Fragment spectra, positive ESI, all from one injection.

{"id": "S1", "charge_state": "1+", "precursor_mz": 364.2123, "masses": [364.2133, 318.2066, 304.1905, 286.1801, 268.1698, 156.0812, 130.0654, 120.0810, 119.0731, 105.0700, 91.0533], "heights": [32, 100, 16, 45, 10, 6, 8, 19, 8, 4, 5], "ann": ["precursor", "C19H28NO3+ loss of CH2O2", "C18H26NO3+ loss of C2H4O2", "C18H24NO2+ loss of C2H6O3", "C18H22NO+ loss of C2H8O4", "C11H10N+", "C9H8N+", "C8H10N+", "", "C8H9+", ""]}
Ion C20H30NO5+, likely [M+H]+ of C20H29NO5; structure open. Likely class: Carboxylic acids and derivatives. Eluted at 9.3 min.

{"id": "S2", "charge_state": "1+", "precursor_mz": 283.1901, "masses": [265.1797, 247.1694, 169.0862, 151.0757, 141.1276, 131.0857, 123.0806, 109.0650, 107.0493, 105.0700, 95.0857, 93.0700, 81.0702, 79.0545], "heights": [25, 17, 100, 63, 28, 15, 44, 18, 21, 20, 20, 19, 16, 31], "ann": ["C16H25O3+ loss of H2O", "C16H23O2+ loss of 2 H2O", "C9H13O3+", "C9H11O2+", "C9H17O+", "C10H11+", "C8H11O+", "C7H9O+", "C7H7O+", "C8H9+", "C7H11+", "C7H9+", "C6H9+", "C6H7+"]}
Ion C16H27O4+, likely [M+H]+ of C16H26O4; structure open. Eluted at 9.3 min.

{"id": "S3", "charge_state": "1+", "precursor_mz": 497.1999, "masses": [497.2005, 453.2101, 411.1996, 249.1463, 127.0369], "heights": [100, 46, 12, 2, 2], "ann": ["precursor", "C21H34NaO9+ loss of CO2", "C19H32NaO8+ loss of C3H2O3", "C13H22NaO3+", "C4H8NaO3+"]}
Ion C22H34NaO11+, likely [M+Na]+ of C22H34O11; structure open. Eluted at 9.4 min.

{"id": "S4", "charge_state": "1+", "precursor_mz": 478.1860, "masses": [403.1541, 349.1435, 332.1165, 246.1160, 229.0897, 162.0222, 144.0116, 125.0963, 116.0166, 107.0856, 87.0443, 84.0446, 81.0701, 79.0545], "heights": [9, 12, 24, 16, 11, 100, 25, 22, 43, 24, 10, 11, 17, 9], "ann": ["C17H27N2O7S+ loss of C2H5NO2", "C14H25N2O6S+", "C14H22NO6S+", "C11H20NO3S+", "C11H17O3S+", "C5H8NO3S+", "C5H6NO2S+", "C8H13O+", "C4H6NOS+", "C8H11+", "C4H7O2+", "C4H6NO+", "C6H9+", "C6H7+"]}
Ion C19H32N3O9S+, likely [M+H]+ of C19H31N3O9S; structure open. Likely class: Carboxylic acids and derivatives. Eluted at 9.4 min.
Chance of each structure for C19H31N3O9S [M+H]+: NC(CCC(=O)NC(CSC1CC(=O)OC1CCCCCO)C(=O)NCC(=O)O)C(=O)O (in silico) (0.12) | not listed (0.88)

{"id": "S5", "charge_state": "1+", "precursor_mz": 257.1748, "masses": [239.1642, 221.1541, 193.1590, 175.1485, 127.1119, 125.0598, 123.0806, 113.0598, 109.1014, 99.0805, 97.0649, 95.0856, 79.0545, 71.0859], "heights": [25, 68, 100, 14, 16, 15, 11, 26, 12, 14, 45, 17, 24, 12], "ann": ["C14H23O3+ loss of H2O", "C14H21O2+ loss of 2 H2O", "C13H21O+ loss of CH2O2 + H2O", "C13H19+ loss of CH6O4", "C8H15O+", "C7H9O2+", "C8H11O+", "C6H9O2+", "C8H13+", "C6H11O+", "C6H9O+", "C7H11+", "C6H7+", "C5H11+"]}
Ion C14H25O4+, likely [M+H]+ of C14H24O4; structure open. Eluted at 9.4 min.

{"id": "S6", "charge_state": "1+", "precursor_mz": 421.1862, "masses": [191.1432, 173.1326, 149.1327, 137.0962, 135.0805, 133.1013, 127.0391, 121.1013, 109.1014, 109.0285, 107.0856, 107.0492, 105.0701, 81.0701], "heights": [45, 7, 9, 55, 7, 100, 16, 10, 5, 5, 19, 4, 5, 5], "ann": ["C13H19O+", "C13H17+", "C11H17+", "C9H13O+", "C9H11O+", "C10H13+", "C6H7O3+", "C9H13+", "C8H13+", "C6H5O2+", "C8H11+", "C7H7O+", "C8H9+", "C6H9+"]}
Ion formula C22H29O8+; adduct and structure open. Eluted at 9.7 min.

{"id": "S7", "charge_state": "1+", "precursor_mz": 385.2590, "masses": [385.2596, 293.2109, 211.1331, 193.1225, 109.1013, 97.1013, 95.0492, 93.0700, 91.0543, 85.0286, 83.0857, 81.0701, 81.0337, 79.0545], "heights": [46, 100, 52, 64, 49, 31, 37, 30, 28, 29, 46, 42, 53, 34], "ann": ["precursor", "C18H29O3+ loss of C3H8O3", "C12H19O3+", "C12H17O2+", "C8H13+", "C7H13+", "C6H7O+", "C7H9+", "C7H7+", "C4H5O2+", "C6H11+", "C6H9+", "C5H5O+", "C6H7+"]}
Ion formula C21H37O6+; adduct and structure open. Eluted at 9.8 min.

{"id": "S8", "charge_state": "1+", "precursor_mz": 141.1274, "masses": [141.1275, 131.9745, 118.9676, 116.9720, 113.9638, 99.0805, 95.0856, 81.0701, 72.9375, 71.0859, 71.0495], "heights": [100, 5, 11, 5, 10, 57, 6, 26, 6, 91, 70], "ann": ["precursor", "", "", "", "", "C6H11O+ loss of C3H6", "C7H11+ loss of C2H6O", "C6H9+ loss of C3H8O", "", "C5H11+ loss of C4H6O", "C4H7O+ loss of C5H10"]}
Ion formula C9H17O+; adduct and structure open. Eluted at 9.8 min.

{"id": "S9", "charge_state": "1+", "precursor_mz": 387.2746, "masses": [295.2264, 277.2161, 227.1281, 189.1123, 163.1120, 141.1275, 125.0963, 115.0868, 109.1013, 107.0857, 99.0806, 97.1013, 93.0700, 81.0701], "heights": [100, 71, 24, 24, 22, 44, 24, 24, 26, 23, 19, 23, 23, 31], "ann": ["C18H31O3+ loss of C3H8O3", "C18H29O2+", "C12H19O4+", "C9H17O4+", "C11H15O+", "C9H17O+", "C8H13O+", "", "C8H13+", "C8H11+", "C6H11O+", "C7H13+", "C7H9+", "C6H9+"]}
Formula C21H38O6 ([M+H]+), rings plus double bonds: 3. No structure assigned. Eluted at 9.9 min.

{"id": "S10", "charge_state": "1+", "precursor_mz": 480.2011, "masses": [405.1696, 351.1588, 334.1320, 248.1316, 231.1053, 162.0222, 144.0116, 142.0323, 127.1119, 116.0166, 109.1013, 86.9901, 84.0446, 76.0218], "heights": [9, 13, 30, 13, 15, 100, 30, 4, 26, 47, 52, 6, 10, 10], "ann": ["C17H29N2O7S+ loss of C2H5NO2", "C14H27N2O6S+", "C14H24NO6S+", "C11H22NO3S+", "C11H19O3S+", "C5H8NO3S+", "C5H6NO2S+", "C6H8NOS+", "C8H15O+", "C4H6NOS+", "C8H13+", "C3H3OS+", "C4H6NO+", "C2H6NS+"]}
Ion C19H34N3O9S+, likely [M+H]+ of C19H33N3O9S; structure open. Likely class: Carboxylic acids and derivatives. Eluted at 9.9 min.
Chance of each structure for C19H33N3O9S [M+H]+: CCCCCCC(SCC(NC(=O)CCC(N)C(=O)O)C(=O)NCC(=O)O)C(O)C(=O)O (in silico) (0.11) | NC(CCC(=O)NC(CSC(CCCCCCO)CC(=O)O)C(=O)NCC(=O)O)C(=O)O (in silico) (0.04) | not listed (0.85)

{"id": "S11", "charge_state": "1+", "precursor_mz": 497.2723, "masses": [497.2730, 335.2194, 249.1098, 203.0528], "heights": [100, 69, 11, 3], "ann": ["precursor", "C18H32NaO4+", "C12H18NaO4+", "C6H12NaO6+"]}
Ion C24H42NaO9+, likely [M+Na]+ of C24H42O9; structure open. Eluted at 10.0 min.

{"id": "S12", "charge_state": "1+", "precursor_mz": 158.1542, "masses": [158.1542, 117.9596, 112.0758, 102.0915, 84.0446], "heights": [100, 2, 5, 53, 11], "ann": ["precursor", "", "", "C5H12NO+ loss of C4H8", ""]}
Ion C9H20NO+, likely [M+H]+ of C9H19NO; structure open. Eluted at 10.6 min.

{"id": "S13", "charge_state": "1+", "precursor_mz": 481.2776, "masses": [481.2800, 301.2136, 203.0528, 201.0372], "heights": [30, 6, 100, 10], "ann": ["precursor", "C18H30NaO2+", "C6H12NaO6+", "C6H10NaO6+"]}
Ion C24H42NaO8+, likely [M+Na]+ of C24H42O8; structure open. Eluted at 10.7 min.

{"id": "S14", "charge_state": "1+", "precursor_mz": 546.3195, "masses": [405.3006, 387.2903, 349.2744, 331.2632, 289.2163, 179.1433, 175.1483, 147.1170, 133.1013, 123.0806, 119.0857, 107.0856, 95.0856, 81.0701], "heights": [100, 8, 9, 18, 9, 31, 9, 8, 10, 14, 10, 8, 9, 10], "ann": ["C25H41O4+", "C25H39O3+", "C22H37O3+", "C22H35O2+", "C19H29O2+", "C12H19O+", "C13H19+", "C11H15+", "C10H13+", "C8H11O+", "C9H11+", "C8H11+", "C7H11+", "C6H9+"]}
Ion formula C27H49NO8P+; adduct and structure open. Likely class: Glycerophospholipids. Eluted at 10.9 min.

{"id": "S15", "charge_state": "1+", "precursor_mz": 588.3672, "masses": [184.0737, 125.0000, 86.0966], "heights": [100, 13, 22], "ann": ["C5H15NO4P+", "C2H6O4P+", "C5H12N+"]}
Lipid PC 22:3 (C30H54NO8P, [M+H]+); chains and positions are not fixed. Eluted at 11.0 min.

{"id": "S16", "charge_state": "1+", "precursor_mz": 365.2321, "masses": [365.2314, 273.1850, 135.0806, 133.1012, 123.0806, 119.0858, 107.0859, 105.0701, 95.0857, 95.0493, 93.0700, 91.0543, 81.0702, 79.0545], "heights": [100, 16, 14, 13, 21, 14, 13, 16, 75, 13, 26, 14, 25, 16], "ann": ["precursor", "", "C9H11O+", "C10H13+", "C8H11O+", "C9H11+", "C8H11+", "C8H9+", "C7H11+", "C6H7O+", "C7H9+", "C7H7+", "C6H9+", "C6H7+"]}
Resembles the [M+H]+ spectrum of 4-acetyloxy-8-(3-oxo-2-pent-2-enylcyclopenten-1-yl)octanoic acid (CCC=CCC1=C(CCCCC(CCC(=O)O)OC(C)=O)CCC1=O, m/z 351.2166); the precursor differs by +CH2. So [M+H]+ of C21H32O5. The link is tentative. Eluted at 11.0 min.

{"id": "S17", "charge_state": "1+", "precursor_mz": 305.2106, "masses": [305.2104, 273.1851, 145.1014, 135.0806, 131.0856, 109.0650, 107.0857, 105.0700, 95.0857, 95.0492, 93.0700, 91.0543, 81.0701, 79.0545], "heights": [88, 64, 27, 100, 37, 87, 34, 33, 27, 86, 35, 36, 33, 37], "ann": ["precursor", "", "C11H13+", "C9H11O+", "C10H11+", "C7H9O+", "C8H11+", "C8H9+", "C7H11+", "C6H7O+", "C7H9+", "C7H7+", "C6H9+", "C6H7+"]}
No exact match. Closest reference: Norethandrolone, CCC1(O)CCC2C3CCC4=CC(=O)CCC4C3CCC21C ([M+H]+ 303.2319), shifted by +1.9793 (+O -CH2). Ion C19H29O3+, neutral C19H28O3. The formula is firmer than the structure. Eluted at 11.3 min.

{"id": "S18", "charge_state": "1+", "precursor_mz": 149.0235, "masses": [149.0236, 126.0551, 121.1013, 121.0395, 121.0285, 111.0441, 108.0445, 107.0856, 105.0336, 95.0492, 93.0700, 93.0336], "heights": [100, 14, 2, 5, 31, 5, 4, 3, 6, 1, 3, 5], "ann": ["precursor", "", "", "", "C7H5O2+ loss of CO", "", "", "", "C7H5O+ loss of CO2", "", "", "C6H5O+ loss of C2O2"]}
Ion formula C8H5O3+; adduct and structure open. Eluted at 11.3 min.

{"id": "S19", "charge_state": "1+", "precursor_mz": 493.2046, "masses": [493.2049, 449.2152, 407.2045, 227.0528], "heights": [100, 35, 10, 1], "ann": ["precursor", "C22H34NaO8+ loss of CO2", "C20H32NaO7+ loss of C3H2O3", "C8H12NaO6+"]}
Ion C23H34NaO10+, likely [M+Na]+ of C23H34O10; structure open. Eluted at 11.3 min.

{"id": "S20", "charge_state": "1+", "precursor_mz": 311.2215, "masses": [293.2110, 149.1327, 135.1169, 121.1013, 109.1013, 107.0857, 97.1013, 97.0650, 95.0856, 93.0700, 83.0857, 81.0701, 79.0545, 71.0859], "heights": [69, 23, 48, 59, 33, 42, 68, 24, 89, 58, 100, 98, 35, 24], "ann": ["C18H29O3+ loss of H2O", "C11H17+", "C10H15+", "C9H13+", "C8H13+", "C8H11+", "C7H13+", "C6H9O+", "C7H11+", "C7H9+", "C6H11+", "C6H9+", "C6H7+", "C5H11+"]}
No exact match. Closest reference: FA 18:2;O ([M+H]+ 297.2424), shifted by +13.9793 (+O -H2). Likely C18H30O4, observed as [M+H]+. Likely change: CH2 oxidized to a carbonyl. The link is tentative. Eluted at 11.7 min.

{"id": "S21", "charge_state": "1+", "precursor_mz": 325.2737, "masses": [325.2740, 149.1325, 135.1170, 121.1013, 109.1013, 107.0857, 97.1013, 97.0649, 95.0857, 93.0701, 83.0858, 81.0701, 79.0546, 71.0860], "heights": [100, 7, 11, 15, 11, 11, 16, 5, 27, 17, 27, 24, 8, 5], "ann": ["precursor", "C11H17+", "C10H15+", "C9H13+", "C8H13+", "C8H11+", "C7H13+", "C6H9O+", "C7H11+", "C7H9+", "C6H11+", "C6H9+", "C6H7+", "C5H11+"]}
Ion formula C20H37O3+; adduct and structure open. Likely class: Glycerolipids. Eluted at 12.2 min.

{"id": "S22", "charge_state": "1+", "precursor_mz": 309.2420, "masses": [309.2426, 277.2162, 135.1169, 133.1013, 125.0962, 119.0856, 109.1013, 107.0856, 97.1013, 95.0856, 93.0700, 91.0543, 81.0701, 79.0545], "heights": [24, 99, 26, 26, 100, 25, 33, 34, 30, 41, 40, 23, 50, 34], "ann": ["precursor", "C18H29O2+ loss of CH4O", "C10H15+", "C10H13+", "C8H13O+", "C9H11+", "C8H13+", "C8H11+", "C7H13+", "C7H11+", "C7H9+", "C7H7+", "C6H9+", "C6H7+"]}
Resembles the [M+H-H2O]+ spectrum of FA 18:1;O methyl ester (m/z 295.2632); the precursor differs by +O -H2. That gives C19H33O3+. The scaffold is a hypothesis. Eluted at 12.4 min.

{"id": "S23", "charge_state": "1+", "precursor_mz": 496.3399, "masses": [184.0735, 124.9999, 86.0966], "heights": [100, 13, 20], "ann": ["C5H15NO4P+", "C2H6O4P+", "C5H12N+"]}
Ion formula C24H51NO7P+; adduct and structure open. Eluted at 12.5 min.

{"id": "S24", "charge_state": "1+", "precursor_mz": 537.3423, "masses": [537.3431, 425.3264, 424.3189, 423.3109, 367.2483, 333.2788, 331.2631, 275.2003, 179.1432, 123.0805, 109.0649, 107.0856, 95.0856, 81.0701], "heights": [10, 28, 6, 96, 13, 15, 22, 12, 100, 34, 7, 6, 7, 6], "ann": ["precursor", "C25H45O5+", "", "C25H43O5+", "C21H35O5+", "C22H37O2+", "C22H35O2+", "C18H27O2+", "C12H19O+", "C8H11O+", "C7H9O+", "C8H11+", "C7H11+", "C6H9+"]}
Ion formula C30H49O8+; adduct and structure open. Eluted at 12.5 min.

{"id": "S25", "charge_state": "1+", "precursor_mz": 548.3352, "masses": [407.3163, 389.3060, 351.2901, 333.2790, 277.2162, 179.1433, 177.1640, 123.0805, 121.1013, 109.1013, 107.0857, 95.0857, 93.0700, 81.0701], "heights": [100, 5, 11, 24, 4, 18, 5, 10, 9, 5, 12, 9, 6, 7], "ann": ["C25H43O4+", "C25H41O3+", "C22H39O3+", "C22H37O2+", "C18H29O2+", "C12H19O+", "C13H21+", "C8H11O+", "C9H13+", "C8H13+", "C8H11+", "C7H11+", "C7H9+", "C6H9+"]}
Ion formula C27H51NO8P+; adduct and structure open. Likely class: Glycerophospholipids. Eluted at 13.1 min.

{"id": "S26", "charge_state": "1+", "precursor_mz": 463.3058, "masses": [463.3056, 351.2900, 350.2821, 349.2745, 293.2110, 180.1510, 179.1433, 165.1279, 123.0806, 109.0650, 95.0857, 81.0701], "heights": [28, 12, 17, 85, 46, 9, 100, 5, 39, 8, 5, 4], "ann": ["precursor", "C22H39O3+", "C22H38O3+•", "C22H37O3+", "C18H29O3+", "", "C12H19O+", "C11H17O+", "C8H11O+", "C7H9O+", "C7H11+", "C6H9+"]}
Ion formula C27H43O6+; adduct and structure open. Likely class: Fatty Acyls. Eluted at 13.1 min.

{"id": "S27", "charge_state": "1+", "precursor_mz": 335.2940, "masses": [335.2950, 135.1170, 123.1169, 121.1013, 119.0857, 109.1013, 107.0856, 105.0700, 95.0856, 93.0700, 91.0542, 83.0858, 81.0701, 79.0545], "heights": [22, 18, 17, 24, 15, 45, 33, 15, 94, 46, 18, 14, 100, 38], "ann": ["precursor", "C10H15+", "C9H15+", "C9H13+", "C9H11+", "C8H13+", "C8H11+", "C8H9+", "C7H11+", "C7H9+", "C7H7+", "C6H11+", "C6H9+", "C6H7+"]}
Ion formula C22H39O2+; adduct and structure open. Likely class: Fatty Acyls. Eluted at 13.9 min.

{"id": "S28", "charge_state": "1+", "precursor_mz": 651.5677, "masses": [651.5713, 633.5561, 369.3117, 352.2842, 351.3012, 333.2908, 237.2214, 116.0708, 115.0868, 70.0655], "heights": [25, 5, 17, 5, 27, 5, 6, 15, 100, 63], "ann": ["precursor", "C39H73N2O4+ loss of H2O", "C21H41N2O3+", "C21H38NO3+", "C21H39N2O2+", "C21H37N2O+", "C16H29O+", "C5H10NO2+", "C5H11N2O+", "C4H8N+"]}
Ion C39H75N2O5+, likely [M+H]+ of C39H74N2O5; structure open. Likely class: Carboxylic acids and derivatives. Eluted at 13.9 min.
Chance of each structure for C39H74N2O5 [M+H]+: CCCCCCCCC=CCCCCCCCC(=O)OC(CCCCCCCCCCCCC)CC(=O)NC(CCCN)C(=O)O (in silico) (0.12) | CCCCCCCCC=CCCCCCCCC(=O)OC(CCCCCCCC)CCCCCCC(=O)NC(CCCN)C(=O)O (0.08) | CCCCCCC=CCCCCCCCC(=O)OC(CCCCCCCCC)CCCCCCCC(=O)NC(CCCN)C(=O)O (0.05) | not listed (0.75)

{"id": "S29", "charge_state": "1+", "precursor_mz": 336.3262, "masses": [336.3262, 319.2996, 301.2896, 135.1173, 133.1014, 123.1168, 121.1013, 109.1015, 107.0858, 97.1013, 95.0857, 93.0701, 83.0858, 81.0702], "heights": [44, 52, 30, 22, 12, 21, 22, 49, 23, 37, 100, 13, 47, 62], "ann": ["precursor", "C22H39O+ loss of NH3", "C22H37+ loss of H2O + NH3", "C10H15+", "C10H13+", "C9H15+", "C9H13+", "C8H13+", "C8H11+", "C7H13+", "C7H11+", "C7H9+", "C6H11+", "C6H9+"]}
Ion formula C22H42NO+; adduct and structure open. Eluted at 14.5 min.

{"id": "S30", "charge_state": "1+", "precursor_mz": 351.2899, "masses": [351.2900, 333.2807, 180.1464, 179.1435, 167.1428, 163.0059, 123.0807, 121.1012, 109.1016, 107.0857, 95.0855, 93.0700, 83.0856, 81.0701], "heights": [100, 15, 8, 9, 3, 2, 11, 4, 4, 12, 9, 4, 3, 4], "ann": ["precursor", "C22H37O2+ loss of H2O", "", "C12H19O+", "C11H19O+", "", "C8H11O+", "C9H13+", "C8H13+", "C8H11+", "C7H11+", "C7H9+", "C6H11+", "C6H9+"]}
Ion formula C22H39O3+; adduct and structure open. Eluted at 14.7 min.

{"id": "S31", "charge_state": "1+", "precursor_mz": 111.0918, "masses": [111.0918, 93.0698, 88.0043, 83.0493, 70.0655], "heights": [100, 2, 6, 2, 15], "ann": ["precursor", "", "", "", "C4H8N+ loss of C2H3N"]}
Ion formula C6H11N2+; adduct and structure open. Eluted at 15.4 min.

{"id": "S32", "charge_state": "1+", "precursor_mz": 118.1227, "masses": [118.1228, 100.1122, 95.0492, 87.0441, 74.0967, 72.0811], "heights": [100, 54, 8, 3, 3, 37], "ann": ["precursor", "C6H14N+ loss of H2O", "", "", "C4H12N+ loss of C2H4O", "C4H10N+ loss of C2H6O"]}
Ion C6H16NO+, likely [M+H]+ of C6H15NO; structure open. Eluted at 15.5 min.
Chance of each structure for C6H15NO [M+H]+: N,N-Diethylethanolamine, CCN(CC)CCO (0.36) | 3-(ethylamino)butan-2-ol, CCNC(C)C(C)O (0.07) | not listed (0.57)

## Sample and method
Organism: Solanum lycopersicum
Mass spectrometer: Q Exactive
This injection: method: Scherzo column, positive ESI, Q Exactive; extract: methanol-water (1:1); material: Core
Data set: Tomato Endophyte Positive Mode
Keywords: Tomato, Endophyte
